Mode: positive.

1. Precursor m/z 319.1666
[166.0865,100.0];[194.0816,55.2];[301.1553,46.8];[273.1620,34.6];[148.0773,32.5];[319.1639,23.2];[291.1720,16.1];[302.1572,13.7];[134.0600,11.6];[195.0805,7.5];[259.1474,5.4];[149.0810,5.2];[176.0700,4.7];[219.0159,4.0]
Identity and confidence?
Likely formula C17H22N2O4 ([M+H]+, ion C17H23N2O4+). Eluted at 166 s.
Assigned peaks: 134.0600: C8H8NO+; 166.0865: C9H12NO2+; 176.0700: C10H10NO2+; 194.0816: C10H12NO3+; 195.0805: C14H11O+; 273.1620: C16H21N2O2+ (CH2O2 lost); 291.1720: C16H23N2O3+ (CO lost); 301.1553: C17H21N2O3+ (H2O lost); 319.1639: C17H23N2O4+ (precursor)

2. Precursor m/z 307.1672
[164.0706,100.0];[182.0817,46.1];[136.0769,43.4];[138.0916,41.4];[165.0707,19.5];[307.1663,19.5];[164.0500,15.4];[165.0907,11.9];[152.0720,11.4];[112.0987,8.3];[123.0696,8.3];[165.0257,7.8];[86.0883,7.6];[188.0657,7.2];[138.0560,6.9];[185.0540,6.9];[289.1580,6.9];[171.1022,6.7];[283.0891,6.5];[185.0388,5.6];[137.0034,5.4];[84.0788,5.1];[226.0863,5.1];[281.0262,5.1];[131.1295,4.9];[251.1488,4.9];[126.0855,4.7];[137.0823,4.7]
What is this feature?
The ion is C16H23N2O4+. Eluted at 155 s.
Assigned peaks: 136.0769: C8H10NO+; 138.0560: C7H8NO2+; 138.0916: C8H12NO+; 152.0720: C8H10NO2+; 164.0706: C9H10NO2+; 165.0707: C13H9+; 165.0907: C10H13O2+; 171.1022: C9H15O3+; 182.0817: C9H12NO3+; 226.0863: C14H12NO2+ (C2H11NO2 lost); 307.1663: C16H23N2O4+ (precursor)

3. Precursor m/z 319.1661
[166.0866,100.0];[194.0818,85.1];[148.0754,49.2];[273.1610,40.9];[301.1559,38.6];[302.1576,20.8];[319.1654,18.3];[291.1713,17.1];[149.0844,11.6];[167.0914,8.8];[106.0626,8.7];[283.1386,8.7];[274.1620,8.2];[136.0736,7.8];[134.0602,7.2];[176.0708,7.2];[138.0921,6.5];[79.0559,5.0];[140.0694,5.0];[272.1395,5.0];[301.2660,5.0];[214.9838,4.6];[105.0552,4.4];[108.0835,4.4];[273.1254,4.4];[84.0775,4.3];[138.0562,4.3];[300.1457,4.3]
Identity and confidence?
Likely formula C17H22N2O4 ([M+H]+, ion C17H23N2O4+). Eluted at 165 s.
Assigned peaks: 105.0552: C4H9O3+; 134.0602: C8H8NO+; 138.0562: C7H8NO2+; 138.0921: C8H12NO+; 148.0754: C9H10NO+; 149.0844: C9H11NO+•; 166.0866: C9H12NO2+; 176.0708: C10H10NO2+; 194.0818: C10H12NO3+; 273.1254: C15H17N2O3+ (C2H6O lost); 273.1610: C16H21N2O2+ (CH2O2 lost); 291.1713: C16H23N2O3+ (CO lost); 301.1559: C17H21N2O3+ (H2O lost); 319.1654: C17H23N2O4+ (precursor)

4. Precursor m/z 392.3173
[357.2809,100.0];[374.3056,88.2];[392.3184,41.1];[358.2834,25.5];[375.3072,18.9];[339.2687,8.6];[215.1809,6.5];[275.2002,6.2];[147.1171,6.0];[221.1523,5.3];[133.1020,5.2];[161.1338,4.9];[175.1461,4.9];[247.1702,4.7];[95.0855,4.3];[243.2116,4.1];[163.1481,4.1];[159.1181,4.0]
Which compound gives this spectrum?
Likely formula C24H41NO3 ([M+H]+, ion C24H42NO3+). Class: Steroids and steroid derivatives. Eluted at 207 s.
Chance of each structure for C24H41NO3 [M+H]+: CC(CCC(=O)O)C1CCC2C3CCC4CC(N)CCC4(C)C3CC(O)C12C 0.06; CC(CCC(=O)O)C1CCC2C3C(O)CC4CC(N)CCC4(C)C3CCC12C 0.05; none of these 0.89
Assigned peaks: 95.0855: C7H11+; 133.1020: C10H13+; 147.1171: C11H15+; 159.1181: C12H15+; 161.1338: C12H17+; 163.1481: C12H19+; 215.1809: C16H23+; 243.2116: C18H27+; 247.1702: C16H23O2+; 275.2002: C18H27O2+; 339.2687: C24H35O+ (2 H2O + NH3 lost); 357.2809: C24H37O2+ (H2O + NH3 lost); 374.3056: C24H40NO2+ (H2O lost); 392.3184: C24H42NO3+ (precursor)

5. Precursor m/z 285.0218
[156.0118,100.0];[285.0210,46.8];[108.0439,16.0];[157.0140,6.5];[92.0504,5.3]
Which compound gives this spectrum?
C10H9ClN4O2S, seen as [M+H]+; assigned to Sulfachloropyridazine, Nc1ccc(S(=O)(=O)Nc2ccc(Cl)nn2)cc1. Eluted at 152 s.
Chance of each structure for C10H9ClN4O2S [M+H]+: Sulfachloropyridazine, Nc1ccc(S(=O)(=O)Nc2ccc(Cl)nn2)cc1 0.91; Sulfaclozine, Nc1ccc(S(=O)(=O)Nc2cncc(Cl)n2)cc1 0.04; none of these 0.05
Assigned peaks: 92.0504: C6H6N+ (*c1ccc(N)cc1); 108.0439: C6H6NO+; 156.0118: C6H6NO2S+ (*S(=O)(=O)c1ccc(N)cc1); 285.0210: C10H10ClN4O2S+ (precursor)

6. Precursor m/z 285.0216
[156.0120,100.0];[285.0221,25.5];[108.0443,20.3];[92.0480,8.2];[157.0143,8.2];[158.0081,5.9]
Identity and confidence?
C10H9ClN4O2S, seen as [M+H]+; assigned to Sulfachloropyridazine, Nc1ccc(S(=O)(=O)Nc2ccc(Cl)nn2)cc1. Class: Benzene and substituted derivatives. Eluted at 151 s.
Chance of each structure for C10H9ClN4O2S [M+H]+: Sulfachloropyridazine, Nc1ccc(S(=O)(=O)Nc2ccc(Cl)nn2)cc1 0.90; Sulfaclozine, Nc1ccc(S(=O)(=O)Nc2cncc(Cl)n2)cc1 0.04; none of these 0.06
Assigned peaks: 108.0443: C6H6NO+; 156.0120: C6H6NO2S+ (*S(=O)(=O)c1ccc(N)cc1); 285.0221: C10H10ClN4O2S+ (precursor)

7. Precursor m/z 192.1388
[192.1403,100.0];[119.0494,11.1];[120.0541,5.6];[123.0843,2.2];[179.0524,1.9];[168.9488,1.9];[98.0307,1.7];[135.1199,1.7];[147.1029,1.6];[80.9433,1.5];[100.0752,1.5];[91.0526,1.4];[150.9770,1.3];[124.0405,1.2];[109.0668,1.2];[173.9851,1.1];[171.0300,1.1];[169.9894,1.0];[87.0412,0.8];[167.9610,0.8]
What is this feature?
Unknown. Eluted at 196 s.

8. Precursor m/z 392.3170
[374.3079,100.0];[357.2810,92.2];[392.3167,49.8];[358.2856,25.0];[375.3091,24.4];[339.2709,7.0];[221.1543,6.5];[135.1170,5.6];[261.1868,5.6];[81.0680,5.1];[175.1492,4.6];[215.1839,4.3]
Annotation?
Likely formula C24H41NO3 ([M+H]+, ion C24H42NO3+). Eluted at 206 s.
Chance of each structure for C24H41NO3 [M+H]+: CC(CCC(=O)O)C1CCC2C3CCC4CC(N)CCC4(C)C3CC(O)C12C 0.06; CC(CCC(=O)O)C1CCC2C3C(O)CC4CC(N)CCC4(C)C3CCC12C 0.05; none of these 0.89
Assigned peaks: 135.1170: C10H15+; 175.1492: C13H19+; 221.1543: C14H21O2+; 261.1868: C17H25O2+; 339.2709: C24H35O+ (2 H2O + NH3 lost); 357.2810: C24H37O2+ (H2O + NH3 lost); 374.3079: C24H40NO2+ (H2O lost); 392.3167: C24H42NO3+ (precursor)

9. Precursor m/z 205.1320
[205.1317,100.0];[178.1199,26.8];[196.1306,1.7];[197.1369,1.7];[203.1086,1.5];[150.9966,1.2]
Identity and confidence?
The ion is C10H18N2NaO+. Eluted at 168 s.
Assigned peaks: 178.1199: C9H17NNaO+ (HCN lost); 205.1317: C10H18N2NaO+ (precursor)

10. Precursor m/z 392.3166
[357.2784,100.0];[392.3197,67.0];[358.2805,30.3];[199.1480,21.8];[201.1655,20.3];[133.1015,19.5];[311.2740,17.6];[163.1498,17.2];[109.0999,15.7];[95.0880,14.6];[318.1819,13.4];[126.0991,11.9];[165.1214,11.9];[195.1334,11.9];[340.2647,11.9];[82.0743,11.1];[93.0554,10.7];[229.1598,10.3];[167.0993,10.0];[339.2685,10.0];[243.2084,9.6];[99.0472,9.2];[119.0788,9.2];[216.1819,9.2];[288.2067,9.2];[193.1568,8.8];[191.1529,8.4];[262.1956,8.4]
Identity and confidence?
The ion is C24H42NO3+. Class: Steroids and steroid derivatives. Eluted at 180 s.
Assigned peaks: 93.0554: C3H9O3+; 133.1015: C10H13+; 199.1480: C15H19+; 201.1655: C15H21+; 311.2740: C23H35+ (CH7NO3 lost); 339.2685: C24H35O+ (2 H2O + NH3 lost); 340.2647: C23H34NO+ (CH8O2 lost); 357.2784: C24H37O2+ (H2O + NH3 lost); 392.3197: C24H42NO3+ (precursor)

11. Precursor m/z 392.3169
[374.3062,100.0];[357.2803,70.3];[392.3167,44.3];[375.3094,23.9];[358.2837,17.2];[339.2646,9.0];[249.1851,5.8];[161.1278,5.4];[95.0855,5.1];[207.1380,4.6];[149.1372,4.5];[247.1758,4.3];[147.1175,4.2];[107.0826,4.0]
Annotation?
Likely formula C24H41NO3 ([M+H]+, ion C24H42NO3+). Eluted at 206 s.
Chance of each structure for C24H41NO3 [M+H]+: CC(CCC(=O)O)C1CCC2C3CCC4CC(N)CCC4(C)C3CC(O)C12C 0.06; CC(CCC(=O)O)C1CCC2C3C(O)CC4CC(N)CCC4(C)C3CCC12C 0.05; none of these 0.89
Assigned peaks: 95.0855: C7H11+; 147.1175: C11H15+; 207.1380: C13H19O2+; 249.1851: C16H25O2+; 357.2803: C24H37O2+ (H2O + NH3 lost); 374.3062: C24H40NO2+ (H2O lost); 392.3167: C24H42NO3+ (precursor)

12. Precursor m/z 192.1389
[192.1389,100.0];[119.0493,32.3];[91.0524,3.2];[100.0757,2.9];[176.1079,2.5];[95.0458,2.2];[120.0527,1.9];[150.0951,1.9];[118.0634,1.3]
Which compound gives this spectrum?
The ion is C12H18NO+. Eluted at 195 s.
Assigned peaks: 100.0757: C5H10NO+ (C7H8 lost); 119.0493: C8H7O+ (C4H11N lost); 176.1079: C11H14NO+ (CH4 lost); 192.1389: C12H18NO+ (precursor)
